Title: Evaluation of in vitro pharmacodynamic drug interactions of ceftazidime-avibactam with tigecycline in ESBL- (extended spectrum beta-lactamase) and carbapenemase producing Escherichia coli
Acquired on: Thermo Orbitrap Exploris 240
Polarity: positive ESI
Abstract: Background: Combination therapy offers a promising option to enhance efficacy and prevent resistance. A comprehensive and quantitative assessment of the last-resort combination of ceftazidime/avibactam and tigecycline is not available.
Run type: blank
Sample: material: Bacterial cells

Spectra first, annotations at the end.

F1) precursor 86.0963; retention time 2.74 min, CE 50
86.096 <100.0> = C5H12N+ (precursor)
69.070 <15.0> = C5H9+ loss of NH3
44.049 <52.6> = C2H6N+ loss of C3H6
43.054 <16.4> = C3H7+ loss of C2H5N
41.038 <13.3> = C3H5+ loss of C2H7N
F2) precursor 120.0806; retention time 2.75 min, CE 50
120.081 <100.0> = C8H10N+ (precursor)
105.913 <6.6>
103.054 <59.7> = C8H7+ loss of NH3
74.060 <38.1>
56.050 <30.6> = C3H6N+ loss of C5H4
F3) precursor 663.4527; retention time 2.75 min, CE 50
495.266 <100.0> = C30H40O4P+
439.203 <80.6> = C26H32O4P+
383.141 <43.8> = C22H24O4P+
327.078 <72.0> = C18H16O4P+
85.022 <36.0>
F4) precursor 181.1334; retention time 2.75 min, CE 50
153.138 <82.9> = C9H17N2+ loss of CO
143.985 <83.7>
70.962 <80.7>
70.065 <100.0> = C4H8N+
F5) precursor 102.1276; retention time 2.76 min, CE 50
102.127 <100.0> = C6H16N+ (precursor)
60.081 <50.4> = C3H10N+ loss of C3H6
58.075 <14.2>
56.049 <45.9>
43.054 <28.1> = C3H7+ loss of C3H9N
F6) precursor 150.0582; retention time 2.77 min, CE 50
123.960 <32.4>
104.053 <63.9> = C4H10NS+ loss of CH2O2
61.011 <83.7> = C2H5S+ loss of C3H7NO2
56.049 <100.0> = C3H6N+ loss of C2H6O2S
51.947 <30.3>
F7) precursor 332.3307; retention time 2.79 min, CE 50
332.331 <50.4> = C23H42N+ (precursor)
240.268 <24.2> = C16H34N+ loss of C7H8
91.054 <100.0> = C7H7+
58.065 <37.3> = C3H8N+
F8) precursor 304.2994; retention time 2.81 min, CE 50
304.299 <31.9> = C21H38N+ (precursor)
212.238 <19.4> = C14H30N+ loss of C7H8
91.054 <100.0> = C7H7+
58.065 <33.1> = C3H8N+
F9) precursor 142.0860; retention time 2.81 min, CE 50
142.086 <73.3> = C7H12NO2+ (precursor)
110.925 <24.6>
96.080 <47.3> = C6H10N+ loss of CH2O2
70.065 <100.0> = C4H8N+ loss of C3H4O2
53.076 <28.0>
40.975 <25.5>
F10) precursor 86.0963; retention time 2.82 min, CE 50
86.096 <100.0> = C5H12N+ (precursor)
81.897 <9.0>
69.070 <16.6> = C5H9+ loss of NH3
61.084 <9.8>
46.909 <11.1>
44.049 <40.1> = C2H6N+ loss of C3H6
43.054 <15.6> = C3H7+ loss of C2H5N
F11) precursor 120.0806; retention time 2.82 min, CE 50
120.081 <100.0> = C8H10N+ (precursor)
103.054 <55.3> = C8H7+ loss of NH3
74.060 <38.4>
56.049 <30.1> = C3H6N+ loss of C5H4
F12) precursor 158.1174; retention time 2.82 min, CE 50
150.160 <61.4>
112.112 <100.0> = C7H14N+ loss of CH2O2
56.050 <96.7> = C3H6N+
40.982 <58.9>
F13) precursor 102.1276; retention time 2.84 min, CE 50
102.128 <100.0> = C6H16N+ (precursor)
60.081 <61.8> = C3H10N+ loss of C3H6
56.049 <45.3>
43.054 <32.1> = C3H7+ loss of C3H9N
41.039 <40.5> = C3H5+ loss of C3H11N
F14) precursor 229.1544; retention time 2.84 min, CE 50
200.854 <6.2>
182.135 <6.7>
80.897 <6.5>
70.065 <100.0> = C4H8N+
F15) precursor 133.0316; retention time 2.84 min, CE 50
95.882 <36.5>
87.100 <40.2>
87.026 <100.0> = C4H7S+ loss of CH2O2
61.011 <95.9> = C2H5S+ loss of C3H4O2
F16) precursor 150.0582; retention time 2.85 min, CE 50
133.031 <27.8> = C5H9O2S+ loss of NH3
104.053 <50.1> = C4H10NS+ loss of CH2O2
61.011 <66.5> = C2H5S+ loss of C3H7NO2
56.049 <100.0> = C3H6N+ loss of C2H6O2S
F17) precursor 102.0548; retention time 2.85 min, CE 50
65.082 <18.9>
60.081 <56.4>
56.049 <100.0> = C3H6N+ loss of CH2O2
43.054 <31.6> = C3H7+ loss of CHNO2
41.038 <26.4> = C3H5+ loss of CH3NO2
F18) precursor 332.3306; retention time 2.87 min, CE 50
332.331 <45.6> = C23H42N+ (precursor)
240.268 <24.3> = C16H34N+ loss of C7H8
91.054 <100.0> = C7H7+
58.065 <34.6> = C3H8N+
F19) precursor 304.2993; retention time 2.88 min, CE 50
304.300 <35.4> = C21H38N+ (precursor)
212.237 <18.7> = C14H30N+ loss of C7H8
91.054 <100.0> = C7H7+
58.065 <36.1> = C3H8N+
F20) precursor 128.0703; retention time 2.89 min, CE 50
128.071 <77.2> = C6H10NO2+ (precursor)
100.076 <100.0> = C5H10NO+ loss of CO
82.065 <79.6> = C5H8N+ loss of CH2O2
70.065 <71.3> = C4H8N+ loss of C2H2O2
55.054 <35.4> = C4H7+ loss of C2H3NO2
45.950 <28.5>
F21) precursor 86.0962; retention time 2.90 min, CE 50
86.096 <100.0> = C5H12N+ (precursor)
69.070 <14.2> = C5H9+ loss of NH3
44.049 <38.5> = C2H6N+ loss of C3H6
43.054 <9.5> = C3H7+ loss of C2H5N
41.039 <15.8> = C3H5+ loss of C2H7N
F22) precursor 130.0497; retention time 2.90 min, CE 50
84.081 <26.9>
84.044 <100.0> = C4H6NO+ loss of CH2O2
55.979 <11.2>
F23) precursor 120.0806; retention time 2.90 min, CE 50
120.081 <100.0> = C8H10N+ (precursor)
103.054 <56.9> = C8H7+ loss of NH3
74.060 <31.0>
61.982 <9.7>
56.049 <39.9> = C3H6N+ loss of C5H4
F24) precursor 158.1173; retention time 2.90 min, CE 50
112.112 <100.0> = C7H14N+ loss of CH2O2
96.918 <75.5>
56.049 <91.5> = C3H6N+
42.903 <70.4>
F25) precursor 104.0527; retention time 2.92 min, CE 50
80.034 <55.1>
61.010 <91.0> = C2H5S+ loss of C2H5N
60.081 <100.0> = C3H10N+ loss of CS
56.050 <100.0> = C3H6N+ loss of CH4S

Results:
F1 (86.0963): Composition C5H12N+; not identified further. Possibly formed in the source. (p = 1.00)
F2 (120.0806): Composition C8H10N+; not identified further.
F3 (663.4527): Composition C42H64O4P+; not identified further.
Possible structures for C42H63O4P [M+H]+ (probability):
  Tris(2,4-di-tert-butylphenyl)phosphate, CC(C)(C)c1ccc(OP(=O)(Oc2ccc(C(C)(C)C)cc2C(C)(C)C)Oc2ccc(C(C)(C)C)cc2C(C)(C)C)c(C(C)(C)C)c1 (0.28)
  tris[4-(2-methylheptan-2-yl)phenyl] phosphate, CCCCCC(C)(C)c1ccc(OP(=O)(Oc2ccc(C(C)(C)CCCCC)cc2)Oc2ccc(C(C)(C)CCCCC)cc2)cc1 (0.09)
  tris[2-(2,4,4-trimethylpentan-2-yl)phenyl] phosphate, CC(C)(C)CC(C)(C)c1ccccc1OP(=O)(Oc1ccccc1C(C)(C)CC(C)(C)C)Oc1ccccc1C(C)(C)CC(C)(C)C (0.04)
  tris[4-(2,4,4-trimethylpentan-2-yl)phenyl] phosphate, CC(C)(C)CC(C)(C)c1ccc(OP(=O)(Oc2ccc(C(C)(C)CC(C)(C)C)cc2)Oc2ccc(C(C)(C)CC(C)(C)C)cc2)cc1 (0.04)
  other (0.55)
F4 (181.1334): Composition C10H17N2O+; not identified further.
Possible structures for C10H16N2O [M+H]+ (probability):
  Smipine, O=CN1CCCCC1C1=NCCC1 (0.26)
  2-(3,4-dihydro-2H-pyrrol-4-yl)piperidine-1-carbaldehyde, O=CN1CCCCC1C1C=NCC1 (0.11)
  other (0.63)
F5 (102.1276): Composition C6H16N+; not identified further. Likely class: Organonitrogen compounds. (p = 1.00)
F6 (150.0582): Ion C5H12NO2S+, likely [M+H]+ of C5H11NO2S; structure open. (p = 0.80).
Possible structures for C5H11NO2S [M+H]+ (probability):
  Methionine, CSCCC(N)C(=O)O (0.32)
  other (0.68)
F7 (332.3307): Benzyl-dimethyl-tetradecylammonium, CCCCCCCCCCCCCC[N+](C)(C)Cc1ccccc1 or a close isomer (C23H42N, [M]+). (p = 0.97).
Possible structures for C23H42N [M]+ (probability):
  Benzyl-dimethyl-tetradecylammonium, CCCCCCCCCCCCCC[N+](C)(C)Cc1ccccc1 (0.97)
  other (0.03)
F8 (304.2994): Composition C21H38N+; not identified further. (p = 1.00)
F9 (142.0860): Composition C7H12NO2+; not identified further. (p = 0.99)
F10 (86.0963): Composition C5H12N+; not identified further. Possibly formed in the source. (p = 0.99)
F11 (120.0806): Composition C8H10N+; not identified further. (p = 0.98)
F12 (158.1174): Composition C8H16NO2+; not identified further. (p = 0.99)
F13 (102.1276): Composition C6H16N+; not identified further. (p = 1.00)
F14 (229.1544): Composition C11H21N2O3+; not identified further.
F15 (133.0316): Composition C5H9O2S+; not identified further. (p = 0.99)
F16 (150.0582): C5H11NO2S, seen as [M+H]+; assigned to Methionine, CSCCC(N)C(=O)O.
Possible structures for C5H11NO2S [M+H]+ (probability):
  Methionine, CSCCC(N)C(=O)O (0.91)
  other (0.09)
F17 (102.0548): Composition C4H8NO2+; not identified further. Possibly formed in the source.
F18 (332.3306): Benzyl-dimethyl-tetradecylammonium, CCCCCCCCCCCCCC[N+](C)(C)Cc1ccccc1 or a close isomer (C23H42N, [M]+). (p = 0.97).
Possible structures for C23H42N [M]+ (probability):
  Benzyl-dimethyl-tetradecylammonium, CCCCCCCCCCCCCC[N+](C)(C)Cc1ccccc1 (0.97)
  other (0.03)
F19 (304.2993): Benzododecinium, CCCCCCCCCCCC[N+](C)(C)Cc1ccccc1 or a close isomer (C21H38N, [M]+).
Possible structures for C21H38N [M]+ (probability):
  Benzododecinium, CCCCCCCCCCCC[N+](C)(C)Cc1ccccc1 (0.97)
  other (0.03)
F20 (128.0703): Ion C6H10NO2+, likely [M+H]+ of C6H9NO2; structure open.
F21 (86.0962): Composition C5H12N+; not identified further. Possibly formed in the source. (p = 1.00)
F22 (130.0497): Composition C5H8NO3+; not identified further.
F23 (120.0806): Composition C8H10N+; not identified further.
F24 (158.1173): Composition C8H16NO2+; not identified further.
F25 (104.0527): Composition C4H10NS+; not identified further. Possibly formed in the source. (p = 0.99)
